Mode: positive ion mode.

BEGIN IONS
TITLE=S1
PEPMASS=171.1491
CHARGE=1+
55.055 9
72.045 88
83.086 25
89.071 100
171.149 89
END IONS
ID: C9H19N2O+; most likely C9H18N2O as [M+H]+. No structure assigned. Confidence 0.91. Elutes at 13.6 min.
Ranked candidates for C9H18N2O [M+H]+: 3-Cyclohexyl-1,1-dimethylurea, CN(C)C(=O)NC1CCCCC1, p=28% | not listed, p=72%
Peak formulas, by exact mass: 55.055 C4H7+ | 72.045 C3H6NO+ loss of C6H13N | 83.086 C6H11+ loss of C3H8N2O | 89.071 C3H9N2O+ loss of C6H10 | 171.149 C9H19N2O+ precursor

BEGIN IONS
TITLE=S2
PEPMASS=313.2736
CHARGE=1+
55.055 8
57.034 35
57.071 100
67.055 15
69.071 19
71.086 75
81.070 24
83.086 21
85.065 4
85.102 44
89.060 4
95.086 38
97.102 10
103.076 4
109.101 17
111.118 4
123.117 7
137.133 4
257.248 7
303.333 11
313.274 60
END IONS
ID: Composition C19H37O3+; not identified further. Confidence 1.00. Elutes at 13.7 min.
Peak formulas, by exact mass: 55.055 C4H7+ | 57.034 C3H5O+ | 57.071 C4H9+ | 67.055 C5H7+ | 69.071 C5H9+ | 71.086 C5H11+ | 81.070 C6H9+ | 83.086 C6H11+ | 85.102 C6H13+ | 95.086 C7H11+ | 97.102 C7H13+ | 103.076 C5H11O2+ | 109.101 C8H13+ | 123.117 C9H15+ | 137.133 C10H17+ | 257.248 C16H33O2+ loss of C3H4O | 313.274 C19H37O3+ precursor

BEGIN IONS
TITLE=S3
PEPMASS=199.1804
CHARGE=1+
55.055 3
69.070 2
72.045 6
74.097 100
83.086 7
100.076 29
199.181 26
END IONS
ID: C11H23N2O+; most likely C11H22N2O as [M+H]+. No structure assigned. Confidence 0.96. Elutes at 13.7 min.
Ranked candidates for C11H22N2O [M+H]+: 3-cyclohexyl-1,1-diethylurea, CCN(CC)C(=O)NC1CCCCC1, p=20% | not listed, p=80%
Peak formulas, by exact mass: 72.045 C3H6NO+ | 74.097 C4H12N+ | 83.086 C6H11+ | 100.076 C5H10NO+ loss of C6H13N | 199.181 C11H23N2O+ precursor

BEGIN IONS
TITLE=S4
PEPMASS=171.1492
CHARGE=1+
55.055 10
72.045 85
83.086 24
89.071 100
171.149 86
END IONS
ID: C9H19N2O+; most likely C9H18N2O as [M+H]+. No structure assigned. Confidence 0.91. Elutes at 13.7 min.
Ranked candidates for C9H18N2O [M+H]+: 3-Cyclohexyl-1,1-dimethylurea, CN(C)C(=O)NC1CCCCC1, p=28% | not listed, p=72%
Peak formulas, by exact mass: 55.055 C4H7+ | 72.045 C3H6NO+ loss of C6H13N | 83.086 C6H11+ loss of C3H8N2O | 89.071 C3H9N2O+ loss of C6H10 | 171.149 C9H19N2O+ precursor

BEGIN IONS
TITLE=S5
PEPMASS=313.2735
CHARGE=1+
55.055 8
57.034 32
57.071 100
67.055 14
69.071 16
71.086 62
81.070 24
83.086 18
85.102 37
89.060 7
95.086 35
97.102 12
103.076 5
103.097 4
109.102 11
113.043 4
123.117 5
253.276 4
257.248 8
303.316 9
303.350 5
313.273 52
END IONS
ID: Composition C19H37O3+; not identified further. Confidence 1.00. Elutes at 13.8 min.
Peak formulas, by exact mass: 55.055 C4H7+ | 57.034 C3H5O+ | 57.071 C4H9+ | 67.055 C5H7+ | 69.071 C5H9+ | 71.086 C5H11+ | 81.070 C6H9+ | 83.086 C6H11+ | 85.102 C6H13+ | 95.086 C7H11+ | 97.102 C7H13+ | 103.076 C5H11O2+ | 109.102 C8H13+ | 123.117 C9H15+ | 257.248 C16H33O2+ loss of C3H4O | 313.273 C19H37O3+ precursor

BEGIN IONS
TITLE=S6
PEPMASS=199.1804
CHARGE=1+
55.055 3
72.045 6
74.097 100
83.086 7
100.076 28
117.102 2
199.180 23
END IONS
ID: C11H23N2O+; most likely C11H22N2O as [M+H]+. No structure assigned. Likely class: Organic carbonic acids and derivatives. Confidence 0.96. Elutes at 13.8 min.
Ranked candidates for C11H22N2O [M+H]+: 3-cyclohexyl-1,1-diethylurea, CCN(CC)C(=O)NC1CCCCC1, p=20% | not listed, p=80%
Peak formulas, by exact mass: 72.045 C3H6NO+ | 74.097 C4H12N+ | 83.086 C6H11+ | 100.076 C5H10NO+ loss of C6H13N | 199.180 C11H23N2O+ precursor

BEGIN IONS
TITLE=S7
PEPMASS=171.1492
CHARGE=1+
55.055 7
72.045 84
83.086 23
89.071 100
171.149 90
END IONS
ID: C9H19N2O+; most likely C9H18N2O as [M+H]+. No structure assigned. Confidence 0.91. Elutes at 13.8 min.
Ranked candidates for C9H18N2O [M+H]+: 3-Cyclohexyl-1,1-dimethylurea, CN(C)C(=O)NC1CCCCC1, p=28% | not listed, p=72%
Peak formulas, by exact mass: 55.055 C4H7+ | 72.045 C3H6NO+ loss of C6H13N | 83.086 C6H11+ loss of C3H8N2O | 89.071 C3H9N2O+ loss of C6H10 | 171.149 C9H19N2O+ precursor

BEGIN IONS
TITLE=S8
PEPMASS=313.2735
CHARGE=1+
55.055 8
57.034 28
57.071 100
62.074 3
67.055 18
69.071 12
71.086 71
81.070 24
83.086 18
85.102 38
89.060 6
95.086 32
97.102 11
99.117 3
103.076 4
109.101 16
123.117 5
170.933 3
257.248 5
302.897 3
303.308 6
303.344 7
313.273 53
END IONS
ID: Composition C19H37O3+; not identified further. Confidence 1.00. Elutes at 13.9 min.
Peak formulas, by exact mass: 55.055 C4H7+ | 57.034 C3H5O+ | 57.071 C4H9+ | 67.055 C5H7+ | 69.071 C5H9+ | 71.086 C5H11+ | 81.070 C6H9+ | 83.086 C6H11+ | 85.102 C6H13+ | 95.086 C7H11+ | 97.102 C7H13+ | 103.076 C5H11O2+ | 109.101 C8H13+ | 123.117 C9H15+ | 257.248 C16H33O2+ loss of C3H4O | 313.273 C19H37O3+ precursor

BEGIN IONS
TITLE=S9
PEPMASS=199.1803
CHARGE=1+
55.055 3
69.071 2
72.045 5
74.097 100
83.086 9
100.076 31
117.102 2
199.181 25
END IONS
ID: C11H23N2O+; most likely C11H22N2O as [M+H]+. No structure assigned. Likely class: Organic carbonic acids and derivatives. Confidence 0.96. Elutes at 13.9 min.
Ranked candidates for C11H22N2O [M+H]+: 3-cyclohexyl-1,1-diethylurea, CCN(CC)C(=O)NC1CCCCC1, p=20% | not listed, p=80%
Peak formulas, by exact mass: 72.045 C3H6NO+ | 74.097 C4H12N+ | 83.086 C6H11+ | 100.076 C5H10NO+ loss of C6H13N | 199.181 C11H23N2O+ precursor

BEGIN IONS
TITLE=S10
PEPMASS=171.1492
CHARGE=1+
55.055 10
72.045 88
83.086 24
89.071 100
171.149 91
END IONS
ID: C9H19N2O+; most likely C9H18N2O as [M+H]+. No structure assigned. Confidence 0.91. Elutes at 13.9 min.
Ranked candidates for C9H18N2O [M+H]+: 3-Cyclohexyl-1,1-dimethylurea, CN(C)C(=O)NC1CCCCC1, p=28% | not listed, p=72%
Peak formulas, by exact mass: 55.055 C4H7+ | 72.045 C3H6NO+ loss of C6H13N | 83.086 C6H11+ loss of C3H8N2O | 89.071 C3H9N2O+ loss of C6H10 | 171.149 C9H19N2O+ precursor

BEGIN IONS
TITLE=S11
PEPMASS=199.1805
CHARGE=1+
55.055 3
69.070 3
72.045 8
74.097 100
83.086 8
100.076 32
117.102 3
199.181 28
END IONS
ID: C11H23N2O+; most likely C11H22N2O as [M+H]+. No structure assigned. Confidence 0.96. Elutes at 14.0 min.
Ranked candidates for C11H22N2O [M+H]+: 3-cyclohexyl-1,1-diethylurea, CCN(CC)C(=O)NC1CCCCC1, p=20% | not listed, p=80%
Peak formulas, by exact mass: 72.045 C3H6NO+ | 74.097 C4H12N+ | 83.086 C6H11+ | 100.076 C5H10NO+ loss of C6H13N | 199.181 C11H23N2O+ precursor

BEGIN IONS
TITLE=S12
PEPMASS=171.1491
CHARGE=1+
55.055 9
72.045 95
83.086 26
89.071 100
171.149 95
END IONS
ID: C9H19N2O+; most likely C9H18N2O as [M+H]+. No structure assigned. Confidence 0.90. Elutes at 14.0 min.
Ranked candidates for C9H18N2O [M+H]+: 3-Cyclohexyl-1,1-dimethylurea, CN(C)C(=O)NC1CCCCC1, p=28% | not listed, p=72%
Peak formulas, by exact mass: 55.055 C4H7+ | 72.045 C3H6NO+ loss of C6H13N | 83.086 C6H11+ loss of C3H8N2O | 89.071 C3H9N2O+ loss of C6H10 | 171.149 C9H19N2O+ precursor

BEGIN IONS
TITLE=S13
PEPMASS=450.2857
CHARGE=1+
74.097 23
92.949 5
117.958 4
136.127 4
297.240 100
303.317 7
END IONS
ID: No annotation. Elutes at 14.1 min.

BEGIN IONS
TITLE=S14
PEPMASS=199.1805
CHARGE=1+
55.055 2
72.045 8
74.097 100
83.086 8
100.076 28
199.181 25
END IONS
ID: C11H23N2O+; most likely C11H22N2O as [M+H]+. No structure assigned. Confidence 0.96. Elutes at 14.1 min.
Ranked candidates for C11H22N2O [M+H]+: 3-cyclohexyl-1,1-diethylurea, CCN(CC)C(=O)NC1CCCCC1, p=20% | not listed, p=80%
Peak formulas, by exact mass: 72.045 C3H6NO+ | 74.097 C4H12N+ | 83.086 C6H11+ | 100.076 C5H10NO+ loss of C6H13N | 199.181 C11H23N2O+ precursor

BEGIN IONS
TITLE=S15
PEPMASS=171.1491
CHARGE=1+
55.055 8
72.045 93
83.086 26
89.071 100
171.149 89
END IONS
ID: C9H19N2O+; most likely C9H18N2O as [M+H]+. No structure assigned. Confidence 0.91. Elutes at 14.1 min.
Ranked candidates for C9H18N2O [M+H]+: 3-Cyclohexyl-1,1-dimethylurea, CN(C)C(=O)NC1CCCCC1, p=28% | not listed, p=72%
Peak formulas, by exact mass: 55.055 C4H7+ | 72.045 C3H6NO+ loss of C6H13N | 83.086 C6H11+ loss of C3H8N2O | 89.071 C3H9N2O+ loss of C6H10 | 171.149 C9H19N2O+ precursor

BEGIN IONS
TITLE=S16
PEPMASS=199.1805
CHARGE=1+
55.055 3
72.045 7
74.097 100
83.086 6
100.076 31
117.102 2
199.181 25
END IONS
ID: C11H23N2O+; most likely C11H22N2O as [M+H]+. No structure assigned. Confidence 0.96. Elutes at 14.2 min.
Ranked candidates for C11H22N2O [M+H]+: 3-cyclohexyl-1,1-diethylurea, CCN(CC)C(=O)NC1CCCCC1, p=20% | not listed, p=80%
Peak formulas, by exact mass: 72.045 C3H6NO+ | 74.097 C4H12N+ | 83.086 C6H11+ | 100.076 C5H10NO+ loss of C6H13N | 199.181 C11H23N2O+ precursor

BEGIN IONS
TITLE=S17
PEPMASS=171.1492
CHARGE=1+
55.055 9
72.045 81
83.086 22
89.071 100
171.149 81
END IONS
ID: C9H19N2O+; most likely C9H18N2O as [M+H]+. No structure assigned. Confidence 0.91. Elutes at 14.2 min.
Ranked candidates for C9H18N2O [M+H]+: 3-Cyclohexyl-1,1-dimethylurea, CN(C)C(=O)NC1CCCCC1, p=28% | not listed, p=72%
Peak formulas, by exact mass: 55.055 C4H7+ | 72.045 C3H6NO+ loss of C6H13N | 83.086 C6H11+ loss of C3H8N2O | 89.071 C3H9N2O+ loss of C6H10 | 171.149 C9H19N2O+ precursor

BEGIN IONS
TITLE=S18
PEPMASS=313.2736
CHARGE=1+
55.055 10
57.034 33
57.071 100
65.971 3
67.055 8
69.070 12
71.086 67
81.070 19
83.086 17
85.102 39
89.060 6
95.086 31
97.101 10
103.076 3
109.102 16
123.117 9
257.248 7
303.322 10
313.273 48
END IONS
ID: Composition C19H37O3+; not identified further. Confidence 1.00. Elutes at 14.3 min.
Peak formulas, by exact mass: 55.055 C4H7+ | 57.034 C3H5O+ | 57.071 C4H9+ | 67.055 C5H7+ | 69.070 C5H9+ | 71.086 C5H11+ | 81.070 C6H9+ | 83.086 C6H11+ | 85.102 C6H13+ | 95.086 C7H11+ | 97.101 C7H13+ | 109.102 C8H13+ | 123.117 C9H15+ | 257.248 C16H33O2+ loss of C3H4O | 313.273 C19H37O3+ precursor

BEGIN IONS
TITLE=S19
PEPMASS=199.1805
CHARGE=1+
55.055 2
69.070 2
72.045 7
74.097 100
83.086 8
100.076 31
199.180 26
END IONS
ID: C11H23N2O+; most likely C11H22N2O as [M+H]+. No structure assigned. Confidence 0.96. Elutes at 14.3 min.
Ranked candidates for C11H22N2O [M+H]+: 3-cyclohexyl-1,1-diethylurea, CCN(CC)C(=O)NC1CCCCC1, p=20% | not listed, p=80%
Peak formulas, by exact mass: 72.045 C3H6NO+ | 74.097 C4H12N+ | 83.086 C6H11+ | 100.076 C5H10NO+ loss of C6H13N | 199.180 C11H23N2O+ precursor

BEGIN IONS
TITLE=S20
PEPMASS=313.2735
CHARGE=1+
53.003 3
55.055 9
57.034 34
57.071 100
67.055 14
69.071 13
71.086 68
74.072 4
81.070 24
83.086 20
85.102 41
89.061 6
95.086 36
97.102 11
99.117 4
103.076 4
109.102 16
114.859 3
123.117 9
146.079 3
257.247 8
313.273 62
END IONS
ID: Composition C19H37O3+; not identified further. Likely class: Glycerolipids. Confidence 1.00. Elutes at 14.4 min.
Peak formulas, by exact mass: 55.055 C4H7+ | 57.034 C3H5O+ | 57.071 C4H9+ | 67.055 C5H7+ | 69.071 C5H9+ | 71.086 C5H11+ | 81.070 C6H9+ | 83.086 C6H11+ | 85.102 C6H13+ | 95.086 C7H11+ | 97.102 C7H13+ | 103.076 C5H11O2+ | 109.102 C8H13+ | 123.117 C9H15+ | 313.273 C19H37O3+ precursor

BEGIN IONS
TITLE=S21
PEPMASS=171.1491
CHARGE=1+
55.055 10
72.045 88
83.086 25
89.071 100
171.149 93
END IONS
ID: C9H19N2O+; most likely C9H18N2O as [M+H]+. No structure assigned. Confidence 0.91. Elutes at 14.4 min.
Ranked candidates for C9H18N2O [M+H]+: 3-Cyclohexyl-1,1-dimethylurea, CN(C)C(=O)NC1CCCCC1, p=28% | not listed, p=72%
Peak formulas, by exact mass: 55.055 C4H7+ | 72.045 C3H6NO+ loss of C6H13N | 83.086 C6H11+ loss of C3H8N2O | 89.071 C3H9N2O+ loss of C6H10 | 171.149 C9H19N2O+ precursor

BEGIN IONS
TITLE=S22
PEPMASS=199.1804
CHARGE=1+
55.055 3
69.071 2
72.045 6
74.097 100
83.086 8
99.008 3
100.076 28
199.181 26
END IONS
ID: C11H23N2O+; most likely C11H22N2O as [M+H]+. No structure assigned. Confidence 0.96. Elutes at 14.4 min.
Ranked candidates for C11H22N2O [M+H]+: 3-cyclohexyl-1,1-diethylurea, CCN(CC)C(=O)NC1CCCCC1, p=20% | not listed, p=80%
Peak formulas, by exact mass: 72.045 C3H6NO+ | 74.097 C4H12N+ | 83.086 C6H11+ | 100.076 C5H10NO+ loss of C6H13N | 199.181 C11H23N2O+ precursor

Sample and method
MS platform: Q Exactive HF
Study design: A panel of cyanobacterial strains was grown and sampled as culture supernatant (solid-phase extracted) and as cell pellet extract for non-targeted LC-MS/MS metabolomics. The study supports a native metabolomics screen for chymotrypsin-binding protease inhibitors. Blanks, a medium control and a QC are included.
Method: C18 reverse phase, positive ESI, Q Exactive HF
Run type: blank
Study: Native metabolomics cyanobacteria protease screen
